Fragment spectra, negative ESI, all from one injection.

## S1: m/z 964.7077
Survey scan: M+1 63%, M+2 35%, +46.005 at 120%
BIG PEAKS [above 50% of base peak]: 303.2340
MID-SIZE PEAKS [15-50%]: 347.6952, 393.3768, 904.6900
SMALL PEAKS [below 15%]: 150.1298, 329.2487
C55H99NO10P-; most likely C54H98NO8P as [M+HCOO]-. No structure assigned. Confidence 0.96. Eluted at 827 s. Collision energy 25.
Assigned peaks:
- 150.1298 C10H16N-
- 303.2340 C20H31O2-
- 329.2487 C22H33O2-

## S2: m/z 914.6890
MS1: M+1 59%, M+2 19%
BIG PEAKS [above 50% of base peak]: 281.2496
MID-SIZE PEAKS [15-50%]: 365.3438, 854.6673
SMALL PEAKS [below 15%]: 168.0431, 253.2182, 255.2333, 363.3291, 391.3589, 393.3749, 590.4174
Level 3: PC 18:1_24:1 | C50H96NO8P | [M+HCOO]-. Eluted at 828 s. Collision energy 25.
Assigned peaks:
- 253.2182 C16H29O2-
- 281.2496 C18H33O2-
- 365.3438 C24H45O2-
- 854.6673 C49H93NO8P- (loss of C2H4O2)

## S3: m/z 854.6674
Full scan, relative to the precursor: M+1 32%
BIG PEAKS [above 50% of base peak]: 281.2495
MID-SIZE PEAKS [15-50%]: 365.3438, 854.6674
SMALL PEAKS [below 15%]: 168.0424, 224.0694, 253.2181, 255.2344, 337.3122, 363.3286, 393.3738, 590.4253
Composition C49H93NO8P-; not identified further. Likely class: Glycerophospholipids. Confidence 0.99. May be an in-source fragment of S2. Eluted at 828 s. Collision energy 25.
Assigned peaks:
- 253.2181 C16H29O2-
- 281.2495 C18H33O2-
- 363.3286 C24H43O2-
- 365.3438 C24H45O2-
- 854.6674 C49H93NO8P- (precursor)

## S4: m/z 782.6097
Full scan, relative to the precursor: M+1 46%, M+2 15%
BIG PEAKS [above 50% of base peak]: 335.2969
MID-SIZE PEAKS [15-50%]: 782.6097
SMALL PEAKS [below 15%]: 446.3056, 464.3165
C45H85NO7P-; most likely C45H86NO7P as [M-H]-. No structure assigned. Likely class: Glycerophospholipids. Confidence 0.99. Eluted at 830 s. Collision energy 25.
Assigned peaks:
- 335.2969 C22H39O2-
- 464.3165 C23H47NO6P-
- 782.6097 C45H85NO7P- (precursor)

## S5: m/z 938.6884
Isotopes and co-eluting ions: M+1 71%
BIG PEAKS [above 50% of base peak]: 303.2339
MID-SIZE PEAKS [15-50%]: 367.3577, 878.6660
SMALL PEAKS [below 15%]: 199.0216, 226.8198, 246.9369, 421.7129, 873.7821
Fragments are those of a phosphatidylcholine. Mass fits PC 20:4_24:0, C52H96NO8P, as [M+HCOO]-. Chain lengths come from the fragments; sn-positions and double-bond positions are open. Eluted at 831 s. Collision energy 25.
Assigned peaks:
- 303.2339 C20H31O2-
- 878.6660 C51H93NO8P- (loss of C2H4O2)

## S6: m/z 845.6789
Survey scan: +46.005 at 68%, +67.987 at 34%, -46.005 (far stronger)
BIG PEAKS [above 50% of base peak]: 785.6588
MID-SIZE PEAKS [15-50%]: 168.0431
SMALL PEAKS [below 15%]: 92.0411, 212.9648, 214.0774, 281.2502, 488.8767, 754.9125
[M+HCOO]- of SM 41:1;O2, C46H93N2O6P (rule-based lipid annotation). Sum composition; the individual chains are not resolved. Eluted at 836 s. Collision energy 25.
Assigned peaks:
- 168.0431 C4H11NO4P-
- 281.2502 C18H33O2-
- 785.6588 C45H90N2O6P- (loss of C2H4O2)

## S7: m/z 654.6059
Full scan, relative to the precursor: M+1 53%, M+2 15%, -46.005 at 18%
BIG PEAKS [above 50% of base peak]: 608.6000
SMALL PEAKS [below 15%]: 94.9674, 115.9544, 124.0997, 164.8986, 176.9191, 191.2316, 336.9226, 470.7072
Composition C40H80NO5-; not identified further. Confidence 0.91. Eluted at 838 s. Collision energy 25.
Assigned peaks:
- 608.6000 C39H78NO3- (loss of CH2O2)

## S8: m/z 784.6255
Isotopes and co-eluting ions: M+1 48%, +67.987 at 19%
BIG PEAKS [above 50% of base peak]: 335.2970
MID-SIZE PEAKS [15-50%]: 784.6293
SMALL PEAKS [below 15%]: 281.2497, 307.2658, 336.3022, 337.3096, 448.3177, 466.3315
C45H87NO7P-; most likely C45H88NO7P as [M-H]-. No structure assigned. Confidence 0.98. Eluted at 839 s. Collision energy 25.
Assigned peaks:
- 281.2497 C18H33O2-
- 307.2658 C20H35O2-
- 335.2970 C22H39O2-
- 466.3315 C23H49NO6P-
- 784.6293 C45H87NO7P- (precursor)

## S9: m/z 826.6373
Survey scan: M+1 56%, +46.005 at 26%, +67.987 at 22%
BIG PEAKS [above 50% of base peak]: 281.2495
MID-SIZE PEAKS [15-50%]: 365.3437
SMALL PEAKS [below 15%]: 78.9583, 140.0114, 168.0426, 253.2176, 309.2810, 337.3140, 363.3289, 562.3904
[M-H]- of PE 18:1_24:1, C47H90NO8P (rule-based lipid annotation). Eluted at 841 s. Collision energy 25.
Assigned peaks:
- 168.0426 C4H11NO4P-
- 281.2495 C18H33O2-
- 309.2810 C20H37O2-
- 365.3437 C24H45O2-

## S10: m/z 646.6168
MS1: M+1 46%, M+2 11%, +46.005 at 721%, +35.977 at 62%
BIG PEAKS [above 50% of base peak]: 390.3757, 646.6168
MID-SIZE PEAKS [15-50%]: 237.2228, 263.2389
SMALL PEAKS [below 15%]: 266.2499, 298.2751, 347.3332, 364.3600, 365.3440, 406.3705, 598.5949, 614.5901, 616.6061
Composition C42H80NO3-; not identified further. Likely class: Sphingolipids. Confidence 1.00. Eluted at 842 s. Collision energy 25.
Assigned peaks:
- 237.2228 C16H29O-
- 263.2389 C18H31O-
- 266.2499 C17H32NO-
- 347.3332 C24H43O-
- 364.3600 C24H46NO-
- 365.3440 C24H45O2-
- 390.3757 C26H48NO-
- 406.3705 C26H48NO2-
- 598.5949 C41H76NO- (loss of CH4O2)
- 614.5901 C41H76NO2- (loss of CH4O)
- 616.6061 C41H78NO2- (loss of CH2O)
- 646.6168 C42H80NO3- (precursor)

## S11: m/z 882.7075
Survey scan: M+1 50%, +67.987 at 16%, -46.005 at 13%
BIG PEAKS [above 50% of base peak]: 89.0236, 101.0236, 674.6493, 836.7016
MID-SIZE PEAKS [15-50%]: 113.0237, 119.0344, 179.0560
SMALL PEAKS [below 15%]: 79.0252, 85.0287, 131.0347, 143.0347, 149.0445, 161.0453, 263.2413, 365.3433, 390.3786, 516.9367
Composition C51H96NO10-; not identified further. Confidence 1.00. Eluted at 843 s. Collision energy 25.
Assigned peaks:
- 119.0344 C4H7O4-
- 131.0347 C5H7O4-
- 143.0347 C6H7O4-
- 161.0453 C6H9O5-
- 179.0560 C6H11O6-
- 365.3433 C24H45O2-
- 674.6493 C44H84NO3-
- 836.7016 C50H94NO8- (loss of CH2O2)

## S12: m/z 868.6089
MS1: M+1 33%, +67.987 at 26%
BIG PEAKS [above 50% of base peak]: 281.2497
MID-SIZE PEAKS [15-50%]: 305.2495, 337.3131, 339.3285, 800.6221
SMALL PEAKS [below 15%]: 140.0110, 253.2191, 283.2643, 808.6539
Unknown. Eluted at 846 s. Collision energy 25.

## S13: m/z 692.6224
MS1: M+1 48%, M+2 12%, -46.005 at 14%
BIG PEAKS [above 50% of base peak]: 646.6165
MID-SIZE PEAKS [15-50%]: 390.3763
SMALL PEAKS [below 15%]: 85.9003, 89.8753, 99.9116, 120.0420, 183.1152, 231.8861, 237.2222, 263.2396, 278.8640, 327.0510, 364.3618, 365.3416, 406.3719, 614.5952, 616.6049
Composition C43H82NO5-; not identified further. Confidence 1.00. Eluted at 846 s. Collision energy 25.
Assigned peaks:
- 237.2222 C16H29O-
- 263.2396 C18H31O-
- 390.3763 C26H48NO-
- 616.6049 C41H78NO2- (loss of C2H4O3)
- 646.6165 C42H80NO3- (loss of CH2O2)

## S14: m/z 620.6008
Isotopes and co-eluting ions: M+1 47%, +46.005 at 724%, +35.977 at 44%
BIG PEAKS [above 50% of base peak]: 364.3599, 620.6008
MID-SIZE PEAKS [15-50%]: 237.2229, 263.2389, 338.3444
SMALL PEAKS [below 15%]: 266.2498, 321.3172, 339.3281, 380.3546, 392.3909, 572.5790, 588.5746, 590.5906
Level 3: C40H79NO3 | [M-H]- | Cer 40:1;O2 or isomer. Eluted at 847 s. Collision energy 25.
Assigned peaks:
- 237.2229 C16H29O-
- 263.2389 C18H31O-
- 321.3172 C22H41O-
- 338.3444 C22H44NO-
- 339.3281 C22H43O2-
- 364.3599 C24H46NO-
- 380.3546 C24H46NO2-
- 392.3909 C26H50NO-
- 572.5790 C39H74NO- (loss of CH4O2)
- 588.5746 C39H74NO2- (loss of CH4O)
- 590.5906 C39H76NO2- (loss of CH2O)
- 620.6008 C40H78NO3- (precursor)

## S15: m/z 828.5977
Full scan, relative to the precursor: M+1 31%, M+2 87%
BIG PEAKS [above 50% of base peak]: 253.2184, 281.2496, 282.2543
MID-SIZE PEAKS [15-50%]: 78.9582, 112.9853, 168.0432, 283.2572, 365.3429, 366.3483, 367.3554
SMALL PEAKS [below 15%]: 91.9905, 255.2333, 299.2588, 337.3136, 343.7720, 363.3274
Unknown. Eluted at 847 s. Collision energy 25.

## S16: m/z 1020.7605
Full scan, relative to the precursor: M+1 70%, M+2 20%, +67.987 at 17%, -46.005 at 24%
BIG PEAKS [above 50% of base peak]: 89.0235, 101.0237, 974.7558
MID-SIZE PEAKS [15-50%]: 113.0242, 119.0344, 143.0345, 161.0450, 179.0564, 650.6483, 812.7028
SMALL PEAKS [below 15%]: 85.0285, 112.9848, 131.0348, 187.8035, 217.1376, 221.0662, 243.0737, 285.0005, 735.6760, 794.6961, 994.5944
Composition C55H106NO15-; not identified further. Confidence 0.98. Eluted at 848 s. Collision energy 25.
Assigned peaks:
- 113.0242 C5H5O3-
- 119.0344 C4H7O4-
- 131.0348 C5H7O4-
- 143.0345 C6H7O4-
- 161.0450 C6H9O5-
- 179.0564 C6H11O6-
- 243.0737 C7H15O9-
- 650.6483 C42H84NO3-
- 812.7028 C48H94NO8-
- 974.7558 C54H104NO13- (loss of CH2O2)

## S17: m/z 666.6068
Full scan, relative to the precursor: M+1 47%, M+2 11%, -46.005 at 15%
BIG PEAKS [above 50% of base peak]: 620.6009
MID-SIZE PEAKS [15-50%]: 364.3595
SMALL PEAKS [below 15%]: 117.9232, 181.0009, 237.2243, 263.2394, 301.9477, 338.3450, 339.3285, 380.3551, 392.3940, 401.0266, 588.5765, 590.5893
Composition C41H80NO5-; not identified further. Confidence 1.00. Eluted at 850 s. Collision energy 25.
Assigned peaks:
- 263.2394 C18H31O-
- 339.3285 C22H43O2-
- 364.3595 C24H46NO-
- 590.5893 C39H76NO2- (loss of C2H4O3)
- 620.6009 C40H78NO3- (loss of CH2O2)

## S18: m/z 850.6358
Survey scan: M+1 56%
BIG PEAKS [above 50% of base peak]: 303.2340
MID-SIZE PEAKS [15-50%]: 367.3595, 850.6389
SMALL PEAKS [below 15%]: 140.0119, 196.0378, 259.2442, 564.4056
Level 3: PE 20:4_24:0 | C49H90NO8P | [M-H]-. Chain lengths come from the fragments; sn-positions and double-bond positions are open. Eluted at 850 s. Collision energy 25.
Assigned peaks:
- 259.2442 C19H31-
- 303.2340 C20H31O2-
- 367.3595 C24H47O2-
- 564.4056 C29H59NO7P-
- 850.6389 C49H89NO8P- (precursor)

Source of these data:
Source: Homo sapiens
Instrument: ABI Sciex 6600 TripleTOF
Material: Cultured cells
Strain: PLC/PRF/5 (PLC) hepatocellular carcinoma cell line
Genotype: circLARP2 knockout
Run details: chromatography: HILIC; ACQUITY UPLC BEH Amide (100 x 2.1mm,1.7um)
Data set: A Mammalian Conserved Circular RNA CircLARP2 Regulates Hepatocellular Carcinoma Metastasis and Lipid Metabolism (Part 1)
